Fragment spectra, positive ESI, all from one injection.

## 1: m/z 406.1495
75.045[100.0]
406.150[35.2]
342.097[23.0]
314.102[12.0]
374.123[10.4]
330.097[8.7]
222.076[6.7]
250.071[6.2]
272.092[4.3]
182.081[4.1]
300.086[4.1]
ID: C20H24NO8+; most likely C20H23NO8 as [M+H]+. No structure assigned. Confidence 0.92. Energy setting: 27.5.
Peak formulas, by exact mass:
- m/z 75.045 C3H7O2+
- m/z 182.081 C9H12NO3+
- m/z 222.076 C11H12NO4+
- m/z 250.071 C12H12NO5+
- m/z 272.092 C15H14NO4+
- m/z 300.086 C16H14NO5+
- m/z 314.102 C17H16NO5+
- m/z 330.097 C17H16NO6+
- m/z 342.097 C18H16NO6+
- m/z 374.123 C19H20NO7+
- m/z 406.150 C20H24NO8+ precursor

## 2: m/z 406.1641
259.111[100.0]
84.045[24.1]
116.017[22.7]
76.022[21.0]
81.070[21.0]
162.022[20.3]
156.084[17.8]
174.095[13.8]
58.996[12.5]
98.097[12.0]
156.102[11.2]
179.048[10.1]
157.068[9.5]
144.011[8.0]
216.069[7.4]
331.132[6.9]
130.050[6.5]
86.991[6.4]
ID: C16H28N3O7S+; most likely C16H27N3O7S as [M+H]+. No structure assigned. Class: Carboxylic acids and derivatives. Confidence 0.93. Energy setting: 27.5.
Possible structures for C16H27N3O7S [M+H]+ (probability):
- CCCC(CC=O)SCC(NC(=O)CCC(N)C(=O)O)C(=O)NCC(=O)O: 0.30
- something else: 0.70
Peak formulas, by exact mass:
- m/z 58.996 C2H3S+
- m/z 76.022 C2H6NS+
- m/z 81.070 C6H9+
- m/z 84.045 C4H6NO+
- m/z 86.991 C3H3OS+
- m/z 98.097 C6H12N+
- m/z 116.017 C4H6NOS+
- m/z 130.050 C5H8NO3+
- m/z 144.011 C5H6NO2S+
- m/z 156.084 C8H14NS+
- m/z 156.102 C8H14NO2+
- m/z 157.068 C8H13OS+
- m/z 162.022 C5H8NO3S+
- m/z 174.095 C8H16NOS+
- m/z 179.048 C5H11N2O3S+
- m/z 216.069 C9H14NO3S+
- m/z 259.111 C11H19N2O3S+
- m/z 331.132 C14H23N2O5S+

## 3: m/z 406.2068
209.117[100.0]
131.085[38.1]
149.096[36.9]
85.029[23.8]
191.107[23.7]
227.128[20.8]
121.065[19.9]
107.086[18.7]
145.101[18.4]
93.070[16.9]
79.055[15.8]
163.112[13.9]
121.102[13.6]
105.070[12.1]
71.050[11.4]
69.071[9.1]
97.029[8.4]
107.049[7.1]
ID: C18H32NO9+; most likely C18H28O9 as [M+NH4]+. No structure assigned. Class: Fatty Acyls. Confidence 0.94. Energy setting: 27.5.
Possible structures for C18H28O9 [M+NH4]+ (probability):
- CC=CC(CC1C(=O)CCC1CC(=O)O)OC1OC(CO)C(O)C(O)C1O: 0.14
- beta-Glucopyranosyl-11-hydroxyjasmonic acid, CC(C=CCC1C(=O)CCC1CC(=O)O)OC1OC(CO)C(O)C(O)C1O: 0.14
- O=C(O)CC1CCC(=O)C1CCC=CCOC1OC(CO)C(O)C(O)C1O: 0.09
- O=C(O)CC1CCC(=O)C1CC=CCCOC1C(CO)OC(O)C(O)C1O: 0.05
- something else: 0.58
Peak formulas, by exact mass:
- m/z 69.071 C5H9+
- m/z 71.050 C4H7O+
- m/z 79.055 C6H7+
- m/z 85.029 C4H5O2+
- m/z 93.070 C7H9+
- m/z 97.029 C5H5O2+
- m/z 105.070 C8H9+
- m/z 107.049 C7H7O+
- m/z 107.086 C8H11+
- m/z 121.065 C8H9O+
- m/z 121.102 C9H13+
- m/z 131.085 C10H11+
- m/z 145.101 C11H13+
- m/z 149.096 C10H13O+
- m/z 163.112 C11H15O+
- m/z 191.107 C12H15O2+
- m/z 209.117 C12H17O3+
- m/z 227.128 C12H19O4+

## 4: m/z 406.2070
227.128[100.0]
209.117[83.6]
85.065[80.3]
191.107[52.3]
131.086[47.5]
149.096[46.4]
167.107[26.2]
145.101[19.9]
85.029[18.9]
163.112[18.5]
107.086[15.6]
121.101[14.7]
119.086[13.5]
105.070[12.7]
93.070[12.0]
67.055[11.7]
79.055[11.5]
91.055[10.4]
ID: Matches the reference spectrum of 12:4+3O fatty acyl hexoside. Formula C18H28O9, ion [M+NH4]+, structure O=C(O)CC1CCC(=O)C1CC=CCCOC1OC(CO)C(O)C(O)C1O. Regioisomers cannot be ruled out by MS2. Energy setting: 27.5.
Peak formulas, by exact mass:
- m/z 67.055 C5H7+
- m/z 79.055 C6H7+
- m/z 85.029 C4H5O2+
- m/z 85.065 C5H9O+
- m/z 91.055 C7H7+
- m/z 93.070 C7H9+
- m/z 105.070 C8H9+
- m/z 107.086 C8H11+
- m/z 119.086 C9H11+
- m/z 121.101 C9H13+
- m/z 131.086 C10H11+
- m/z 145.101 C11H13+
- m/z 149.096 C10H13O+
- m/z 163.112 C11H15O+
- m/z 167.107 C10H15O2+
- m/z 191.107 C12H15O2+
- m/z 209.117 C12H17O3+
- m/z 227.128 C12H19O4+

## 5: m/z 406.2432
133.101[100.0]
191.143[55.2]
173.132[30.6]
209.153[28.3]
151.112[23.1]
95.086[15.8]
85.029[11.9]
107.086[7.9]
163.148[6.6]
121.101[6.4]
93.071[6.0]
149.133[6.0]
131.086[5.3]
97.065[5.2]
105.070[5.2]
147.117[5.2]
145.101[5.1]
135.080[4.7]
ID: C19H36NO8+; most likely C19H32O8 as [M+NH4]+. No structure assigned. Confidence 0.98. Energy setting: 27.5.
Possible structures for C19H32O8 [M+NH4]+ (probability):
- CC(=O)CCC1=C(C)C(OC2OC(CO)C(O)C(O)C2O)C(O)CC1(C)C: 0.06
- Icariside B8, CC(=O)CCC1=C(C)C(O)C(OC2OC(CO)C(O)C(O)C2O)CC1(C)C: 0.06
- CC(=O)CCC1C(C)=CC(OC2OC(CO)C(O)C(O)C2O)C(O)C1(C)C: 0.03
- something else: 0.85
Peak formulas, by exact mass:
- m/z 85.029 C4H5O2+
- m/z 93.071 C7H9+
- m/z 95.086 C7H11+
- m/z 97.065 C6H9O+
- m/z 105.070 C8H9+
- m/z 107.086 C8H11+
- m/z 121.101 C9H13+
- m/z 131.086 C10H11+
- m/z 133.101 C10H13+
- m/z 135.080 C9H11O+
- m/z 145.101 C11H13+
- m/z 147.117 C11H15+
- m/z 149.133 C11H17+
- m/z 151.112 C10H15O+
- m/z 163.148 C12H19+
- m/z 173.132 C13H17+
- m/z 191.143 C13H19O+
- m/z 209.153 C13H21O2+

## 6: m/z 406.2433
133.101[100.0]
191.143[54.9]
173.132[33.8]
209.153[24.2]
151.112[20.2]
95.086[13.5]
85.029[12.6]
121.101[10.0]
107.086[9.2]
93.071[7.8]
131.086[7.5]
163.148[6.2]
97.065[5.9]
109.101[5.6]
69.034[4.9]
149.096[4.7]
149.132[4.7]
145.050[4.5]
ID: C19H36NO8+; most likely C19H32O8 as [M+NH4]+. No structure assigned. Class: Prenol lipids. Confidence 0.98. Energy setting: 27.5.
Possible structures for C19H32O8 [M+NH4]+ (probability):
- CC(=O)CCC1=C(C)C(OC2OC(CO)C(O)C(O)C2O)C(O)CC1(C)C: 0.06
- Icariside B8, CC(=O)CCC1=C(C)C(O)C(OC2OC(CO)C(O)C(O)C2O)CC1(C)C: 0.06
- CC(=O)CCC1C(C)=CC(OC2OC(CO)C(O)C(O)C2O)C(O)C1(C)C: 0.03
- something else: 0.85
Peak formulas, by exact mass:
- m/z 69.034 C4H5O+
- m/z 85.029 C4H5O2+
- m/z 93.071 C7H9+
- m/z 95.086 C7H11+
- m/z 97.065 C6H9O+
- m/z 107.086 C8H11+
- m/z 109.101 C8H13+
- m/z 121.101 C9H13+
- m/z 131.086 C10H11+
- m/z 133.101 C10H13+
- m/z 145.050 C6H9O4+
- m/z 149.096 C10H13O+
- m/z 149.132 C11H17+
- m/z 151.112 C10H15O+
- m/z 163.148 C12H19+
- m/z 173.132 C13H17+
- m/z 191.143 C13H19O+
- m/z 209.153 C13H21O2+

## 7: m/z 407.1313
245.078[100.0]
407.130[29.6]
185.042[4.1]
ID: C18H24NaO9+; most likely C18H24O9 as [M+Na]+. No structure assigned. Confidence 0.99. Energy setting: 27.5.
Possible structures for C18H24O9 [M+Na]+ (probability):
- CCCCOC(=O)c1ccccc1C(=O)OC1OC(CO)C(O)C(O)C1O (in silico): 0.17
- CCCCC1(O)OC(=O)c2cccc(OC3OC(CO)C(O)C(O)C3O)c21: 0.06
- something else: 0.77
Peak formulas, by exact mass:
- m/z 185.042 C6H10NaO5+
- m/z 245.078 C12H14NaO4+
- m/z 407.130 C18H24NaO9+ precursor

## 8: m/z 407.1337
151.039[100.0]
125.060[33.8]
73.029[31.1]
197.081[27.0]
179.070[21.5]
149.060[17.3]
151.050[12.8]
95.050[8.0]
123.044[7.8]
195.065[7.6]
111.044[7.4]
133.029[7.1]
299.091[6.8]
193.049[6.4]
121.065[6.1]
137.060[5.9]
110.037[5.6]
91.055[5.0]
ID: C20H23O9+; most likely C20H22O9 as [M+H]+. No structure assigned. Confidence 0.96. Energy setting: 27.5.
Possible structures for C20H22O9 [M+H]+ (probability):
- COc1cc(C(O)C(Oc2ccc(C(=O)CCO)cc2OC)C(=O)O)ccc1O (in silico): 0.19
- COc1cc(C(=O)O)ccc1OCCOCCOc1ccc(C(=O)O)cc1OC: 0.03
- something else: 0.78
Peak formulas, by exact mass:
- m/z 73.029 C3H5O2+
- m/z 91.055 C7H7+
- m/z 95.050 C6H7O+
- m/z 111.044 C6H7O2+
- m/z 121.065 C8H9O+
- m/z 123.044 C7H7O2+
- m/z 125.060 C7H9O2+
- m/z 133.029 C8H5O2+
- m/z 137.060 C8H9O2+
- m/z 149.060 C9H9O2+
- m/z 151.039 C8H7O3+
- m/z 179.070 C10H11O3+
- m/z 193.049 C10H9O4+
- m/z 195.065 C10H11O4+
- m/z 197.081 C10H13O4+
- m/z 299.091 C17H15O5+

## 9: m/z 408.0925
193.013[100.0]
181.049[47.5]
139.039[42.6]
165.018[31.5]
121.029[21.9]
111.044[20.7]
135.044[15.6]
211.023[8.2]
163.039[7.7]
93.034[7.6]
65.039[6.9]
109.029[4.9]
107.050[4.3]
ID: Best ion formula, uncertain: C18H18NO10+. Confidence 0.60. Energy setting: 27.5.
Peak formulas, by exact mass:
- m/z 65.039 C5H5+
- m/z 93.034 C6H5O+
- m/z 107.050 C7H7O+
- m/z 109.029 C6H5O2+
- m/z 111.044 C6H7O2+
- m/z 121.029 C7H5O2+
- m/z 135.044 C8H7O2+
- m/z 139.039 C7H7O3+
- m/z 163.039 C9H7O3+
- m/z 165.018 C8H5O4+
- m/z 181.049 C9H9O4+
- m/z 193.013 C9H5O5+
- m/z 211.023 C9H7O6+

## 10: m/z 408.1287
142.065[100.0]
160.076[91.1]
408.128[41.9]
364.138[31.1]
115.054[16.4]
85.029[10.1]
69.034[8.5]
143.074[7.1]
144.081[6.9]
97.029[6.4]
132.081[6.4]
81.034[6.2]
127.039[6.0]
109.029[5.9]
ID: The ion is C19H22NO9+. Confidence 0.95. Energy setting: 27.5.
Peak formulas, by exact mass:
- m/z 69.034 C4H5O+
- m/z 81.034 C5H5O+
- m/z 85.029 C4H5O2+
- m/z 97.029 C5H5O2+
- m/z 109.029 C6H5O2+
- m/z 115.054 C9H7+
- m/z 127.039 C6H7O3+
- m/z 132.081 C9H10N+
- m/z 142.065 C10H8N+
- m/z 144.081 C10H10N+
- m/z 160.076 C10H10NO+
- m/z 364.138 C18H22NO7+
- m/z 408.128 C19H22NO9+ precursor

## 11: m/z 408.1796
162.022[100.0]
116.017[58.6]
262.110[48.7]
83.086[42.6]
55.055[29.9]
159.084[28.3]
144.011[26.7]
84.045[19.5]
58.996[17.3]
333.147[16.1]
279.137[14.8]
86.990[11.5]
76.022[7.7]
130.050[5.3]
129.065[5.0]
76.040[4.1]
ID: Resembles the [M+H]+ spectrum of S-hexyl-glutathione (CCCCCCSCC(NC(=O)CCC(N)C(=O)O)C(=O)NCC(=O)O, m/z 392.1850); the precursor differs by +O. (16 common, 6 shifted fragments) Ion C16H30N3O7S+, neutral C16H29N3O7S. Treat the relationship as a lead only. Energy setting: 27.5.
Peak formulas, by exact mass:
- m/z 55.055 C4H7+
- m/z 58.996 C2H3S+
- m/z 76.022 C2H6NS+
- m/z 76.040 C2H6NO2+
- m/z 83.086 C6H11+
- m/z 84.045 C4H6NO+
- m/z 86.990 C3H3OS+
- m/z 116.017 C4H6NOS+
- m/z 129.065 C5H9N2O2+
- m/z 130.050 C5H8NO3+
- m/z 144.011 C5H6NO2S+
- m/z 159.084 C8H15OS+
- m/z 162.022 C5H8NO3S+
- m/z 262.110 C11H20NO4S+
- m/z 279.137 C11H23N2O4S+

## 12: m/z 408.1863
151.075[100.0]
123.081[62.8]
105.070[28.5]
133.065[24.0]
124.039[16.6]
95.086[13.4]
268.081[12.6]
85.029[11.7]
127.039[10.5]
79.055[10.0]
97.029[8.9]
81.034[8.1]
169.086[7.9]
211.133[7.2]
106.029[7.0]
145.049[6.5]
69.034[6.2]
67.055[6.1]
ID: C17H30NO10+; most likely C17H26O10 as [M+NH4]+. No structure assigned. Confidence 0.95. Energy setting: 27.5.
Peak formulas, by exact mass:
- m/z 67.055 C5H7+
- m/z 69.034 C4H5O+
- m/z 79.055 C6H7+
- m/z 81.034 C5H5O+
- m/z 85.029 C4H5O2+
- m/z 95.086 C7H11+
- m/z 97.029 C5H5O2+
- m/z 105.070 C8H9+
- m/z 123.081 C8H11O+
- m/z 127.039 C6H7O3+
- m/z 133.065 C9H9O+
- m/z 145.049 C6H9O4+
- m/z 151.075 C9H11O2+
- m/z 169.086 C9H13O3+
- m/z 211.133 C12H19O3+

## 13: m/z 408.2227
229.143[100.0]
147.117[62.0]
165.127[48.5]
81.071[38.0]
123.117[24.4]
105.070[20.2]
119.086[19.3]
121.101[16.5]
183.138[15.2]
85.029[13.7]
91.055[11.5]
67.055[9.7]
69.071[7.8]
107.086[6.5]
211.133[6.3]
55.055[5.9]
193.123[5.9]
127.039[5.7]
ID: C18H34NO9+; most likely C18H30O9 as [M+NH4]+. No structure assigned. Confidence 0.99. Energy setting: 27.5.
Peak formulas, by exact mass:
- m/z 55.055 C4H7+
- m/z 67.055 C5H7+
- m/z 69.071 C5H9+
- m/z 81.071 C6H9+
- m/z 85.029 C4H5O2+
- m/z 91.055 C7H7+
- m/z 105.070 C8H9+
- m/z 107.086 C8H11+
- m/z 119.086 C9H11+
- m/z 121.101 C9H13+
- m/z 123.117 C9H15+
- m/z 127.039 C6H7O3+
- m/z 147.117 C11H15+
- m/z 165.127 C11H17O+
- m/z 183.138 C11H19O2+
- m/z 193.123 C12H17O2+
- m/z 211.133 C12H19O3+
- m/z 229.143 C12H21O4+

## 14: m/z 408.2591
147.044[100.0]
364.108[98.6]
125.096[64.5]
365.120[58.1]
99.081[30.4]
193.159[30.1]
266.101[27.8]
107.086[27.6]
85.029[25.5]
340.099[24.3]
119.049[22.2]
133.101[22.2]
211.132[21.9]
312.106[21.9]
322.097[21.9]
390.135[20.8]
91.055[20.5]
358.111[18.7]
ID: C19H38NO8+; most likely C19H34O8 as [M+NH4]+. No structure assigned. Confidence 0.95. Energy setting: 27.5.
Peak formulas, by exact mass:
- m/z 85.029 C4H5O2+
- m/z 91.055 C7H7+
- m/z 99.081 C6H11O+
- m/z 107.086 C8H11+
- m/z 119.049 C8H7O+
- m/z 125.096 C8H13O+
- m/z 133.101 C10H13+
- m/z 147.044 C9H7O2+
- m/z 193.159 C13H21O+
- m/z 211.132 C12H19O3+

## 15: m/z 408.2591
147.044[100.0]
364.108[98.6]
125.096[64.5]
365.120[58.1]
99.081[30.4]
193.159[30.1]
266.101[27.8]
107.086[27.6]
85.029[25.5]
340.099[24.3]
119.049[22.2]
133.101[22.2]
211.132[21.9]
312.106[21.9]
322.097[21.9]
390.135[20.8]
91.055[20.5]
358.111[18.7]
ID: C19H38NO8+; most likely C19H34O8 as [M+NH4]+. No structure assigned. Confidence 0.95. Energy setting: 27.5.
Peak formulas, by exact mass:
- m/z 85.029 C4H5O2+
- m/z 91.055 C7H7+
- m/z 99.081 C6H11O+
- m/z 107.086 C8H11+
- m/z 119.049 C8H7O+
- m/z 125.096 C8H13O+
- m/z 133.101 C10H13+
- m/z 147.044 C9H7O2+
- m/z 193.159 C13H21O+
- m/z 211.132 C12H19O3+

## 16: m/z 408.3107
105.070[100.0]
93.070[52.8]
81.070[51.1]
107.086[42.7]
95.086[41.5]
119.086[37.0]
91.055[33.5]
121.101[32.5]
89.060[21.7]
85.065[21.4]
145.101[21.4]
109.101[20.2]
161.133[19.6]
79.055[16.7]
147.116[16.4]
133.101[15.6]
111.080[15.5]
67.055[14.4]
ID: C24H42NO4+; most likely C24H38O4 as [M+NH4]+. No structure assigned. Class: Prenol lipids. Confidence 0.93. Energy setting: 27.5.
Peak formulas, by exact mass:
- m/z 67.055 C5H7+
- m/z 79.055 C6H7+
- m/z 81.070 C6H9+
- m/z 85.065 C5H9O+
- m/z 91.055 C7H7+
- m/z 93.070 C7H9+
- m/z 95.086 C7H11+
- m/z 105.070 C8H9+
- m/z 107.086 C8H11+
- m/z 109.101 C8H13+
- m/z 111.080 C7H11O+
- m/z 119.086 C9H11+
- m/z 121.101 C9H13+
- m/z 133.101 C10H13+
- m/z 145.101 C11H13+
- m/z 147.116 C11H15+
- m/z 161.133 C12H17+

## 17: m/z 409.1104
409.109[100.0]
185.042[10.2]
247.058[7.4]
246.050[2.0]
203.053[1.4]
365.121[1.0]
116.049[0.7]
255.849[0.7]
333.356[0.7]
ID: C17H22NaO10+; most likely C17H22O10 as [M+Na]+. No structure assigned. Class: Organooxygen compounds. Confidence 0.96. Energy setting: 27.5.
Possible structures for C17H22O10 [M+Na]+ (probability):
- Sinapic acid O-glucoside, COc1cc(C=CC(=O)O)cc(OC)c1OC1OC(CO)C(O)C(O)C1O: 0.48
- Sinapoylhexoside, COc1cc(C=CC(=O)OC2OC(CO)C(O)C(O)C2O)cc(OC)c1O: 0.03
- something else: 0.49
Peak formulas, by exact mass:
- m/z 185.042 C6H10NaO5+
- m/z 203.053 C6H12NaO6+
- m/z 246.050 C11H11NaO5+•
- m/z 247.058 C11H12NaO5+
- m/z 365.121 C16H22NaO8+
- m/z 409.109 C17H22NaO10+ precursor

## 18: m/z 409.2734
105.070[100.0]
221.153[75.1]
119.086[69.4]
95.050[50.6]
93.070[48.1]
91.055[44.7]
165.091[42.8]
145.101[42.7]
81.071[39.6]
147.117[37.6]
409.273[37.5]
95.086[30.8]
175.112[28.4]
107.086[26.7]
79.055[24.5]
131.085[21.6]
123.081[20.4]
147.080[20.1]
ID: The ion is C27H37O3+. Class: Prenol lipids. Confidence 0.99. Energy setting: 27.5.
Peak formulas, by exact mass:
- m/z 79.055 C6H7+
- m/z 81.071 C6H9+
- m/z 91.055 C7H7+
- m/z 93.070 C7H9+
- m/z 95.050 C6H7O+
- m/z 95.086 C7H11+
- m/z 105.070 C8H9+
- m/z 107.086 C8H11+
- m/z 119.086 C9H11+
- m/z 123.081 C8H11O+
- m/z 131.085 C10H11+
- m/z 145.101 C11H13+
- m/z 147.080 C10H11O+
- m/z 147.117 C11H15+
- m/z 165.091 C10H13O2+
- m/z 175.112 C12H15O+
- m/z 221.153 C14H21O2+
- m/z 409.273 C27H37O3+ precursor

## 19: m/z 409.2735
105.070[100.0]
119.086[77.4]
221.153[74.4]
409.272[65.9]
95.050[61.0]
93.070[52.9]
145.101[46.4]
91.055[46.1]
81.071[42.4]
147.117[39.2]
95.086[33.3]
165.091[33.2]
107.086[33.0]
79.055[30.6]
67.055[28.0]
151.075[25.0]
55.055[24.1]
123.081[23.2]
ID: The ion is C27H37O3+. Confidence 0.99. Energy setting: 27.5.
Peak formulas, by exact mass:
- m/z 55.055 C4H7+
- m/z 67.055 C5H7+
- m/z 79.055 C6H7+
- m/z 81.071 C6H9+
- m/z 91.055 C7H7+
- m/z 93.070 C7H9+
- m/z 95.050 C6H7O+
- m/z 95.086 C7H11+
- m/z 105.070 C8H9+
- m/z 107.086 C8H11+
- m/z 119.086 C9H11+
- m/z 123.081 C8H11O+
- m/z 145.101 C11H13+
- m/z 147.117 C11H15+
- m/z 151.075 C9H11O2+
- m/z 165.091 C10H13O2+
- m/z 221.153 C14H21O2+
- m/z 409.272 C27H37O3+ precursor

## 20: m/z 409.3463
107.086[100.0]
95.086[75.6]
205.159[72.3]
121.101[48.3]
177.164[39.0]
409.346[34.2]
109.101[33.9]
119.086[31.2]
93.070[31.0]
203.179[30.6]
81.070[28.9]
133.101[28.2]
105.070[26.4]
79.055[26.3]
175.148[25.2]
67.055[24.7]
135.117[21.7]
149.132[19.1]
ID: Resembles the [M+H-H2O]+ spectrum of Dipterocarpol (CC(C)=CCCC(C)(O)C1CCC2(C)C1CCC1C3(C)CCC(=O)C(C)(C)C3CCC12C, m/z 425.3778); the precursor differs by -CH4. (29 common, 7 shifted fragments) That gives C29H45O+. The scaffold is a hypothesis. Energy setting: 27.5.
Peak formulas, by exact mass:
- m/z 67.055 C5H7+
- m/z 79.055 C6H7+
- m/z 81.070 C6H9+
- m/z 93.070 C7H9+
- m/z 95.086 C7H11+
- m/z 105.070 C8H9+
- m/z 107.086 C8H11+
- m/z 109.101 C8H13+
- m/z 119.086 C9H11+
- m/z 121.101 C9H13+
- m/z 133.101 C10H13+
- m/z 135.117 C10H15+
- m/z 149.132 C11H17+
- m/z 175.148 C13H19+
- m/z 177.164 C13H21+
- m/z 203.179 C15H23+
- m/z 205.159 C14H21O+
- m/z 409.346 C29H45O+ precursor

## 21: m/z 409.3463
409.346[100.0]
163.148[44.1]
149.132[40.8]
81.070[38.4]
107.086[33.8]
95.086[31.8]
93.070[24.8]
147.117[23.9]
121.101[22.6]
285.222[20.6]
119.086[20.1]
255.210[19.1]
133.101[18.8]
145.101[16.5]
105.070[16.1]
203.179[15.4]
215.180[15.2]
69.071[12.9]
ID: The ion is C29H45O+. Confidence 0.90. Energy setting: 27.5.
Peak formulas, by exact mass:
- m/z 69.071 C5H9+
- m/z 81.070 C6H9+
- m/z 93.070 C7H9+
- m/z 95.086 C7H11+
- m/z 105.070 C8H9+
- m/z 107.086 C8H11+
- m/z 119.086 C9H11+
- m/z 121.101 C9H13+
- m/z 133.101 C10H13+
- m/z 145.101 C11H13+
- m/z 147.117 C11H15+
- m/z 149.132 C11H17+
- m/z 163.148 C12H19+
- m/z 203.179 C15H23+
- m/z 215.180 C16H23+
- m/z 255.210 C19H27+
- m/z 285.222 C20H29O+
- m/z 409.346 C29H45O+ precursor

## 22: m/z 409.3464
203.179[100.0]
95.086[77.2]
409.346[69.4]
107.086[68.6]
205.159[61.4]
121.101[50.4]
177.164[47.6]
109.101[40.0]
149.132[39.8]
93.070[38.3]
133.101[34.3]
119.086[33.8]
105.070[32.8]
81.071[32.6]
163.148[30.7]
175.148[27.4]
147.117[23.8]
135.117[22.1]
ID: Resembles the [M+H-H2O]+ spectrum of Katonic acid (CC1(C(=O)O)CCC2(C)CCC3(C)C(=CCC4C5(C)CCC(O)C(C)(C)C5CCC43C)C2C1, m/z 439.3571); the precursor differs by -CH2O. 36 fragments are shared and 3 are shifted. Ion formula C29H45O+. Treat the relationship as a lead only. Energy setting: 27.5.
Peak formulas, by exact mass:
- m/z 81.071 C6H9+
- m/z 93.070 C7H9+
- m/z 95.086 C7H11+
- m/z 105.070 C8H9+
- m/z 107.086 C8H11+
- m/z 109.101 C8H13+
- m/z 119.086 C9H11+
- m/z 121.101 C9H13+
- m/z 133.101 C10H13+
- m/z 135.117 C10H15+
- m/z 147.117 C11H15+
- m/z 149.132 C11H17+
- m/z 163.148 C12H19+
- m/z 175.148 C13H19+
- m/z 177.164 C13H21+
- m/z 203.179 C15H23+
- m/z 205.159 C14H21O+
- m/z 409.346 C29H45O+ precursor

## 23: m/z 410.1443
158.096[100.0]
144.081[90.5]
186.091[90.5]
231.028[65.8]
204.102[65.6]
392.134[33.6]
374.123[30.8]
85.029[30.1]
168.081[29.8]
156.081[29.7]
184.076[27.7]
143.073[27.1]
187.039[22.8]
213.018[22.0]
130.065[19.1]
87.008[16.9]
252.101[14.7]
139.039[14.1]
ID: The ion is C19H24NO9+. Confidence 1.00. Energy setting: 27.5.
Peak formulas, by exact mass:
- m/z 85.029 C4H5O2+
- m/z 87.008 C3H3O3+
- m/z 130.065 C9H8N+
- m/z 139.039 C7H7O3+
- m/z 143.073 C10H9N+•
- m/z 144.081 C10H10N+
- m/z 156.081 C11H10N+
- m/z 158.096 C11H12N+
- m/z 168.081 C12H10N+
- m/z 184.076 C12H10NO+
- m/z 186.091 C12H12NO+
- m/z 187.039 C11H7O3+
- m/z 204.102 C12H14NO2+
- m/z 231.028 C12H7O5+
- m/z 252.101 C16H14NO2+
- m/z 374.123 C19H20NO7+
- m/z 392.134 C19H22NO8+

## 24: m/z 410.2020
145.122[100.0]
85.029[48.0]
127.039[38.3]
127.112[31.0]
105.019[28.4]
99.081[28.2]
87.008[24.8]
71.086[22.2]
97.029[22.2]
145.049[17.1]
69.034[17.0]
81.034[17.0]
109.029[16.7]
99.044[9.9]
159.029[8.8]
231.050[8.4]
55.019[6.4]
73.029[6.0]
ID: C17H32NO10+; most likely C17H28O10 as [M+NH4]+. No structure assigned. Class: Saccharolipids. Confidence 0.99. Energy setting: 27.5.
Possible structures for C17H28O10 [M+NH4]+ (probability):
- CCCCCC(=O)CCOC1OC(COC(=O)CC(=O)O)C(O)C(O)C1O (in silico): 0.21
- something else: 0.79
Peak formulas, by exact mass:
- m/z 55.019 C3H3O+
- m/z 69.034 C4H5O+
- m/z 71.086 C5H11+
- m/z 73.029 C3H5O2+
- m/z 81.034 C5H5O+
- m/z 85.029 C4H5O2+
- m/z 87.008 C3H3O3+
- m/z 97.029 C5H5O2+
- m/z 99.044 C5H7O2+
- m/z 99.081 C6H11O+
- m/z 105.019 C3H5O4+
- m/z 109.029 C6H5O2+
- m/z 127.039 C6H7O3+
- m/z 127.112 C8H15O+
- m/z 145.049 C6H9O4+
- m/z 145.122 C8H17O2+
- m/z 159.029 C6H7O5+

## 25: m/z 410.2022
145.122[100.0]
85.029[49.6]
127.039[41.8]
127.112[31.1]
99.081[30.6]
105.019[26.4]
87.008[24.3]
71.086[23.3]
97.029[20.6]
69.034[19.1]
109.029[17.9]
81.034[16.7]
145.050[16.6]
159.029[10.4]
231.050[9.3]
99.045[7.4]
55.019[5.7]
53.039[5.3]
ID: C17H32NO10+; most likely C17H28O10 as [M+NH4]+. No structure assigned. Class: Saccharolipids. Confidence 0.99. Energy setting: 27.5.
Possible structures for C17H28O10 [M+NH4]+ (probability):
- CCCCCC(=O)CCOC1OC(COC(=O)CC(=O)O)C(O)C(O)C1O (in silico): 0.21
- something else: 0.79
Peak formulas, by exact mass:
- m/z 53.039 C4H5+
- m/z 55.019 C3H3O+
- m/z 69.034 C4H5O+
- m/z 71.086 C5H11+
- m/z 81.034 C5H5O+
- m/z 85.029 C4H5O2+
- m/z 87.008 C3H3O3+
- m/z 97.029 C5H5O2+
- m/z 99.045 C5H7O2+
- m/z 99.081 C6H11O+
- m/z 105.019 C3H5O4+
- m/z 109.029 C6H5O2+
- m/z 127.039 C6H7O3+
- m/z 127.112 C8H15O+
- m/z 145.050 C6H9O4+
- m/z 145.122 C8H17O2+
- m/z 159.029 C6H7O5+

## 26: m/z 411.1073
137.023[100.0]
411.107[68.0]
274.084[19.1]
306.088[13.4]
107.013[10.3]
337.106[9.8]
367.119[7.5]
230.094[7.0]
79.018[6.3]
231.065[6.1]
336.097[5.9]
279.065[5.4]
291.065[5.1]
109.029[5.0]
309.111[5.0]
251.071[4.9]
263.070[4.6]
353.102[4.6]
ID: C22H19O8+; most likely C22H18O8 as [M+H]+. No structure assigned. Confidence 0.94. Energy setting: 27.5.
Peak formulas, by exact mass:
- m/z 79.018 C5H3O+
- m/z 109.029 C6H5O2+
- m/z 137.023 C7H5O3+
- m/z 231.065 C13H11O4+
- m/z 251.071 C16H11O3+
- m/z 263.070 C17H11O3+
- m/z 274.084 C15H14O5+•
- m/z 279.065 C17H11O4+
- m/z 291.065 C18H11O4+
- m/z 306.088 C19H14O4+•
- m/z 353.102 C20H17O6+
- m/z 367.119 C21H19O6+
- m/z 411.107 C22H19O8+ precursor

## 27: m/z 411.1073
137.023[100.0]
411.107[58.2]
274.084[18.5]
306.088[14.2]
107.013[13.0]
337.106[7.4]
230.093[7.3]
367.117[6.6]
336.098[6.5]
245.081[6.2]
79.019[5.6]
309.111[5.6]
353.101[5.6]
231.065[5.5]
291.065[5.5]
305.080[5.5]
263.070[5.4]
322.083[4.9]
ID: C22H19O8+; most likely C22H18O8 as [M+H]+. No structure assigned. Confidence 0.94. Energy setting: 27.5.
Peak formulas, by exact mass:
- m/z 79.019 C5H3O+
- m/z 137.023 C7H5O3+
- m/z 231.065 C13H11O4+
- m/z 245.081 C14H13O4+
- m/z 263.070 C17H11O3+
- m/z 274.084 C15H14O5+•
- m/z 291.065 C18H11O4+
- m/z 367.117 C21H19O6+
- m/z 411.107 C22H19O8+ precursor

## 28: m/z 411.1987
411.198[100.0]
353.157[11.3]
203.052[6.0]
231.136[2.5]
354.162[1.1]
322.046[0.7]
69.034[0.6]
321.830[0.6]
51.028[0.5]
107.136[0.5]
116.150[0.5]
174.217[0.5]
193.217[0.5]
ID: C19H32NaO8+; most likely C19H32O8 as [M+Na]+. No structure assigned. Confidence 0.98. Energy setting: 27.5.
Possible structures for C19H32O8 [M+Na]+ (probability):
- CC(=O)CC(O)C1=C(C)CC(OC2OC(CO)C(O)C(O)C2O)CC1(C)C (in silico): 0.06
- CC(=O)CCC1=C(C)C(OC2OC(CO)C(O)C(O)C2O)C(O)CC1(C)C: 0.03
- Rehmaionoside C, CC(=O)C=CC1(O)C(C)(C)CCCC1(C)OC1OC(CO)C(O)C(O)C1O: 0.03
- something else: 0.88
Peak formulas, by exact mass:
- m/z 69.034 C4H5O+
- m/z 203.052 C6H12NaO6+
- m/z 231.136 C13H20NaO2+
- m/z 353.157 C16H26NaO7+
- m/z 411.198 C19H32NaO8+ precursor

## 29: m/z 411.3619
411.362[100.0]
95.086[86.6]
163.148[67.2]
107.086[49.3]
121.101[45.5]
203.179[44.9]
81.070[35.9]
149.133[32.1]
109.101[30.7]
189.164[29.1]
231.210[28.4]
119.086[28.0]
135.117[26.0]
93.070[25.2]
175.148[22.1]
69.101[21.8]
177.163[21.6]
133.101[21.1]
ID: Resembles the [M+H-H2O]+ spectrum of Katonic acid methyl ester (COC(=O)C1(C)CCC2(C)CCC3(C)C(=CCC4C5(C)CCC(O)C(C)(C)C5CCC43C)C2C1, m/z 453.3727); the precursor differs by -C2H2O. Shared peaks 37, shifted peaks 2. That gives C29H47O+. Energy setting: 27.5.
Peak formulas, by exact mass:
- m/z 81.070 C6H9+
- m/z 93.070 C7H9+
- m/z 95.086 C7H11+
- m/z 107.086 C8H11+
- m/z 109.101 C8H13+
- m/z 119.086 C9H11+
- m/z 121.101 C9H13+
- m/z 133.101 C10H13+
- m/z 135.117 C10H15+
- m/z 149.133 C11H17+
- m/z 163.148 C12H19+
- m/z 175.148 C13H19+
- m/z 177.163 C13H21+
- m/z 189.164 C14H21+
- m/z 203.179 C15H23+
- m/z 231.210 C17H27+
- m/z 411.362 C29H47O+ precursor
